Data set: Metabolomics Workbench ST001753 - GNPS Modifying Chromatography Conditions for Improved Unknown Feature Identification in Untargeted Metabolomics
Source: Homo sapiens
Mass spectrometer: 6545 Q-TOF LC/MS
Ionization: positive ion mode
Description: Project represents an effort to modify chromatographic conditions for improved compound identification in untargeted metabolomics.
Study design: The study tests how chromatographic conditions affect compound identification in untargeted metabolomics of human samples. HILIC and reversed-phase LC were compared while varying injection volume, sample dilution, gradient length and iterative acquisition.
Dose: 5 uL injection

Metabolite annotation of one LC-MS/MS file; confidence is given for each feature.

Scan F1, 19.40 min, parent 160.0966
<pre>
160.0965 [999] precursor;
142.0890 [11];
114.0913 [17];
102.0557 [29];
88.0757 [516] C4H10NO+ (C3H4O2 lost);
61.0391 [12];
59.0676 [12];
58.0650 [112] C3H8N+;
56.0494 [46] C3H6N+;
44.0501 [23]
</pre>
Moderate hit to Betonicine, C[N+]1(C)CC(O)CC1C(=O)[O-]; C7H13NO3 as [M+H]+. The formula is firmer than the structure. (Organic acids and derivatives > Carboxylic acids and derivatives)

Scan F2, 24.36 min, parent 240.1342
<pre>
240.1320 [180] precursor;
196.1438 [100] C10H18N3O+ (CO2 lost);
195.1157 [311];
194.1285 [999] C10H16N3O+ (CH2O2 lost);
179.1142 [448];
156.0759 [215] C6H10N3O2+ (C5H8O lost);
120.9958 [142];
112.0857 [249] C5H10N3+;
110.0726 [489];
95.0580 [188];
89.0593 [142];
85.0397 [125] C3H5N2O+;
46.0367 [186];
43.0181 [378] C2H3O+
</pre>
Likely formula C11H17N3O3 ([M+H]+, ion C11H18N3O3+). Estimated probability 0.95.

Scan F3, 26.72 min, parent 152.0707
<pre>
152.0710 [196] precursor;
135.0428 [85] C8H7O2+ (NH3 lost);
134.0566 [107];
111.0427 [39];
110.0596 [999] C6H8NO+ (C2H2O lost);
109.0505 [93];
93.0329 [122] C6H5O+ (C2H5NO lost);
92.0490 [76] C6H6N+ (C2H4O2 lost);
82.0647 [72] C5H8N+ (C3H2O2 lost);
65.0396 [60];
43.0180 [223] C2H3O+
</pre>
The ion is C8H10NO2+. Estimated probability 1.00.

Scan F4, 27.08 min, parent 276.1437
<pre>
258.1329 [287] C12H20NO5+ (H2O lost);
230.1382 [654] C11H20NO4+ (CH2O2 lost);
212.1275 [212] C11H18NO3+ (CH2O2 + H2O lost);
161.0676 [208];
152.1083 [365];
132.0953 [352];
116.0704 [299] C5H10NO2+;
97.0273 [444] C5H5O2+;
88.0755 [217] C4H10NO+;
88.0380 [435];
86.0961 [999] C5H12N+;
85.0266 [433];
84.0810 [255] C5H10N+;
81.0319 [216]
</pre>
The ion is C12H22NO6+. Estimated probability 0.97.
Ranked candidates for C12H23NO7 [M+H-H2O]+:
  CC(C)CC(NC(C=O)C(O)C(O)C(O)CO)C(=O)O: 0.07
  CC(C)CC(NCC(=O)C(O)C(O)C(O)CO)C(=O)O: 0.07
  other: 0.86

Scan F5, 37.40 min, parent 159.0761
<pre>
113.0701 [357] C5H9N2O+ (CH2O2 lost);
99.0455 [107];
70.0655 [999] C4H8N+ (C2H3NO3 lost);
69.9507 [143];
43.0545 [91] C3H7+;
41.0389 [271] C3H5+
</pre>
Likely formula C6H10N2O3 ([M+H]+, ion C6H11N2O3+). Likely class: Carboxylic acids and derivatives. Estimated probability 0.95.
Ranked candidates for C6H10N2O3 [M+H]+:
  6-methyl-2-oxo-1,3-diazinane-4-carboxylic acid, CC1CC(C(=O)O)NC(=O)N1: 0.06
  2-oxo-1,3-diazepane-4-carboxylic acid, O=C1NCCCC(C(=O)O)N1: 0.04
  other: 0.90

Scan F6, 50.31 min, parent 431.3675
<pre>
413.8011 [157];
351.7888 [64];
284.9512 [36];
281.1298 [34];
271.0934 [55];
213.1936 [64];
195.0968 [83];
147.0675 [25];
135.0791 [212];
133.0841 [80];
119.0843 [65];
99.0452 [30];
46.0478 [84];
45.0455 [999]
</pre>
Unassigned.

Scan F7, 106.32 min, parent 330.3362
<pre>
330.3360 [999] precursor;
312.3260 [69] C20H42NO+ (H2O lost);
296.1011 [19];
286.3023 [23];
230.1856 [31];
124.0826 [34];
106.0861 [111] C4H12NO2+;
99.0810 [17] C6H11O+;
95.0444 [17];
88.0754 [107] C4H10NO+;
86.0603 [61] C4H8NO+;
85.0281 [40];
57.0687 [14];
42.0340 [40] C2H4N+
</pre>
Tentative composition C20H44NO2+. Estimated probability 0.87.
Ranked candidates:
  2-[hexadecyl(2-hydroxyethyl)amino]ethanol, CCCCCCCCCCCCCCCCN(CCO)CCO as [M+H]+: 0.08
  eicosanoate, CCCCCCCCCCCCCCCCCCCC(=O)O as [M+NH4]+: 0.04
  other: 0.88

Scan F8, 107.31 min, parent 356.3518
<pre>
356.3507 [999] precursor;
338.3431 [60] C22H44NO+ (H2O lost);
293.2781 [30];
237.2118 [31];
227.1232 [38];
141.0898 [41] C8H13O2+;
135.0822 [58];
118.0865 [43] C5H12NO2+;
100.1124 [188] C6H14N+;
97.1006 [39] C7H13+;
90.0901 [43] C4H12NO+;
55.0523 [33];
45.0340 [127] C2H5O+;
44.0478 [50]
</pre>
The ion is C22H46NO2+. Likely class: Fatty Acyls. Estimated probability 0.97.
Ranked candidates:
  Phytyl acetate, CC(=O)OCC=C(C)CCCC(C)CCCC(C)CCCC(C)C as [M+NH4]+: 0.07
  2-(diethylamino)ethyl hexadecanoate, CCCCCCCCCCCCCCCC(=O)OCCN(CC)CC as [M+H]+: 0.06
  6-aminohexyl hexadecanoate, CCCCCCCCCCCCCCCC(=O)OCCCCCCN as [M+H]+: 0.06
  other: 0.81

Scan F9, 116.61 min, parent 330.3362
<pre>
330.3350 [999] precursor;
313.2193 [59];
312.3266 [113] C20H42NO+ (H2O lost);
312.3002 [35];
272.2570 [33] C16H34NO2+ (C4H10 lost);
149.0954 [46];
123.1130 [48];
122.0997 [19];
107.0499 [66];
98.9829 [22];
88.0761 [157] C4H10NO+;
75.0430 [15] C3H7O2+;
59.0614 [73];
44.0498 [17] C2H6N+
</pre>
The ion is C20H44NO2+. Estimated probability 0.92.
Ranked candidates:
  eicosanoate, CCCCCCCCCCCCCCCCCCCC(=O)O as [M+NH4]+: 0.10
  N,N-dimethyl-Safingol, CCCCCCCCCCCCCCCC(O)C(CO)N(C)C as [M+H]+: 0.08
  other: 0.82

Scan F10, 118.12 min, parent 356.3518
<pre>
356.3505 [999] precursor;
287.8997 [48];
206.1986 [52];
115.0397 [90];
106.9653 [78];
106.0842 [92];
89.0549 [60];
83.0843 [86];
78.0539 [70] C2H8NO2+;
71.0853 [92] C5H11+;
62.0589 [89] C2H8NO+;
59.0499 [90] C3H7O+;
45.0438 [109];
45.0343 [46] C2H5O+
</pre>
NAE 20:0, C22H45NO2, [M+H]+; N-acylethanolamine by its class-specific fragments.
